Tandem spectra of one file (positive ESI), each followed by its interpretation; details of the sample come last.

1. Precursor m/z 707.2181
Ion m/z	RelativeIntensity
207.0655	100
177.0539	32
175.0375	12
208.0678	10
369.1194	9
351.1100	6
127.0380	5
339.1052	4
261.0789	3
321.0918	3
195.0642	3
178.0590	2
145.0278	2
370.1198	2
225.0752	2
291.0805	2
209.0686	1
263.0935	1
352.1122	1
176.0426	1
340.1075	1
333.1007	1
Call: The ion is C33H39O17+. Class: Cinnamic acids and derivatives. RT 270 s.
Peaks:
  127.0380: C6H7O3+
  177.0539: C10H9O3+
  207.0655: C11H11O4+
Possible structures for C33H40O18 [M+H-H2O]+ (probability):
  2-Feruloyl-1-sinapoylgentiobiose, COc1cc(C=CC(=O)OC2C(OC(=O)C=Cc3cc(OC)c(O)c(OC)c3)OC(COC3OC(CO)C(O)C(O)C3O)C(O)C2O)ccc1O: 0.06
  Arillanin A, COc1cc(C=CC(=O)OC2C(O)C(CO)OC2(CO)OC2OC(COC(=O)C=Cc3cc(OC)c(O)c(OC)c3)C(O)C(O)C2O)ccc1O: 0.04
  COc1cc(C=CC(=O)OC2C(O)C(CO)OC(OC3(CO)OC(COC(=O)C=Cc4cc(OC)c(O)c(OC)c4)C(O)C3O)C2O)ccc1O: 0.03
  other: 0.87

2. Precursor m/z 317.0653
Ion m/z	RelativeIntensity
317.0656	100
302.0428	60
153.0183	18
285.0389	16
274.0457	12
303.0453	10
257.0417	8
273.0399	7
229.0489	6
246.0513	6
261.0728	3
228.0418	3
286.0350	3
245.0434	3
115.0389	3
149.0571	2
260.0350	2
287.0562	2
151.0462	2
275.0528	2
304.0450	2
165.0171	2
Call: The ion is C16H13O7+. Class: Flavonoids. RT 302 s.
Peaks:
  115.0389: C5H7O3+
  153.0183: C7H5O4+
  229.0489: C13H9O4+
  273.0399: C14H9O6+
  285.0389: C15H9O6+
  302.0428: C15H10O7+•
  317.0656: precursor

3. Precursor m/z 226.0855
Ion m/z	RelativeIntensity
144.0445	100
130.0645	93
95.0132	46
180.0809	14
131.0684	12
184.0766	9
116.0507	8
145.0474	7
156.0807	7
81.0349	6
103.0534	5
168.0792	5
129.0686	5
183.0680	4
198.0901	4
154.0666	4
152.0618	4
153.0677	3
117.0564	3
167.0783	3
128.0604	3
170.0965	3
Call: Ion C14H12NO2+, likely [M+H]+ of C14H11NO2; structure open. RT 312 s.
Peaks:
  95.0132: C5H3O2+
  103.0534: C8H7+
  130.0645: C9H8N+
  144.0445: C9H6NO+
  156.0807: C11H10N+
  180.0809: C13H10N+
  184.0766: C12H10NO+
Possible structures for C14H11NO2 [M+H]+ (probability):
  2-(indol-3-yl)acetylfuran, O=C(Cc1c[nH]c2ccccc12)c1ccco1: 0.43
  O=C(Cc1ccco1)c1c[nH]c2ccccc12 (in silico): 0.03
  other: 0.54

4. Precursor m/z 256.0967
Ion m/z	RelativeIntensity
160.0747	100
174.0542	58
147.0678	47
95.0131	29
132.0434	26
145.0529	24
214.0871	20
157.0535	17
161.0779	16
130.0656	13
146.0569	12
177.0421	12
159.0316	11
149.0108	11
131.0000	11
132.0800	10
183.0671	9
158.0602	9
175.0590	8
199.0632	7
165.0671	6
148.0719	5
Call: Ion C15H14NO3+, likely [M+H]+ of C15H13NO3; structure open. RT 316 s.
Peaks:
  95.0131: C5H3O2+
  130.0656: C9H8N+
  132.0800: C9H10N+
  145.0529: C9H7NO+•
  147.0678: C9H9NO+•
  158.0602: C10H8NO+
  159.0316: C9H5NO2+•
  160.0747: C10H10NO+
  174.0542: C10H8NO2+
  177.0421: C9H7NO3+•
  214.0871: C13H12NO2+
Possible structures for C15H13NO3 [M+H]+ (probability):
  COc1cccc2[nH]cc(CC(=O)c3ccco3)c12 (in silico): 0.07
  COc1ccc2[nH]cc(CC(=O)c3ccco3)c2c1 (in silico): 0.03
  other: 0.90

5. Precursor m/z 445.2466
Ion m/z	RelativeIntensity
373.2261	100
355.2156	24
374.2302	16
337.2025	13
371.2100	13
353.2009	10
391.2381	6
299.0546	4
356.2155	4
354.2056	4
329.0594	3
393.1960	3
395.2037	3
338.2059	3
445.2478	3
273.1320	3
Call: Unknown. RT 367 s.

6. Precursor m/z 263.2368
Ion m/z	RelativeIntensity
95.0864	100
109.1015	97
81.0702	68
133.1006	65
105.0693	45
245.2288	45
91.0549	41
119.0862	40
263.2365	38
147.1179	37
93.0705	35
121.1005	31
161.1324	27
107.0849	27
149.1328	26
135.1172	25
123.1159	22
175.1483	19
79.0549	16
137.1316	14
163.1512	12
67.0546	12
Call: The ion is C18H31O+. Class: Fatty Acyls. RT 432 s.
Peaks:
  67.0546: C5H7+
  79.0549: C6H7+
  81.0702: C6H9+
  91.0549: C7H7+
  93.0705: C7H9+
  95.0864: C7H11+
  105.0693: C8H9+
  107.0849: C8H11+
  109.1015: C8H13+
  119.0862: C9H11+
  121.1005: C9H13+
  123.1159: C9H15+
  133.1006: C10H13+
  135.1172: C10H15+
  137.1316: C10H17+
  149.1328: C11H17+
  161.1324: C12H17+
  175.1483: C13H19+
  263.2365: precursor

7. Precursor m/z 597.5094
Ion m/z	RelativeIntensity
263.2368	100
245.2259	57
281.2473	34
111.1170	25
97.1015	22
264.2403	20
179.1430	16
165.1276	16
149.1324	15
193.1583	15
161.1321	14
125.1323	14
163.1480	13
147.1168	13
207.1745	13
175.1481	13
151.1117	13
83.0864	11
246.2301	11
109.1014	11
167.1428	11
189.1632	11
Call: The ion is C36H69O6+. Class: Fatty Acyls. RT 433 s.
Peaks:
  83.0864: C6H11+
  97.1015: C7H13+
  109.1014: C8H13+
  111.1170: C8H15+
  125.1323: C9H17+
  147.1168: C11H15+
  149.1324: C11H17+
  151.1117: C10H15O+
  161.1321: C12H17+
  163.1480: C12H19+
  165.1276: C11H17O+
  167.1428: C11H19O+
  175.1481: C13H19+
  179.1430: C12H19O+
  189.1632: C14H21+
  193.1583: C13H21O+
  207.1745: C14H23O+
  245.2259: C18H29+
  263.2368: C18H31O+
  281.2473: C18H33O2+

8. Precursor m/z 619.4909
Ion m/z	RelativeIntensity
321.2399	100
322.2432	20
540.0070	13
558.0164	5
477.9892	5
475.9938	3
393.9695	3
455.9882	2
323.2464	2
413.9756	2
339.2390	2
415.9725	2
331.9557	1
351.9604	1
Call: The ion is C36H68NaO6+. RT 435 s.
Peaks:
  321.2399: C18H34NaO3+

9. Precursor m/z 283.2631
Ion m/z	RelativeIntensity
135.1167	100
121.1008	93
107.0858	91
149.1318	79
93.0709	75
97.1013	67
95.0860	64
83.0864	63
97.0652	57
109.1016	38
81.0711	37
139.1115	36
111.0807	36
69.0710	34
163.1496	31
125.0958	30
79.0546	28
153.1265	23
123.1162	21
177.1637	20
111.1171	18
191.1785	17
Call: The ion is C18H35O2+. Class: Fatty Acyls. RT 459 s.
Peaks:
  79.0546: C6H7+
  83.0864: C6H11+
  93.0709: C7H9+
  95.0860: C7H11+
  97.0652: C6H9O+
  97.1013: C7H13+
  107.0858: C8H11+
  109.1016: C8H13+
  111.0807: C7H11O+
  111.1171: C8H15+
  121.1008: C9H13+
  123.1162: C9H15+
  125.0958: C8H13O+
  135.1167: C10H15+
  139.1115: C9H15O+
  149.1318: C11H17+
  153.1265: C10H17O+

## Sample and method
Source given for the study: food metagenome
MS platform: maXis
Sample: food category: food_source_plant; extract: ethanol-water (9:1); method: C18 reverse phase UHPLC, ESI positive, Bruker maXis impact HD; setting: liquid; material: Sauerkraut_cooked_NS_as_to_fat_added_in_cooking
Title: GFOP - Food - Beverage - Data set 1
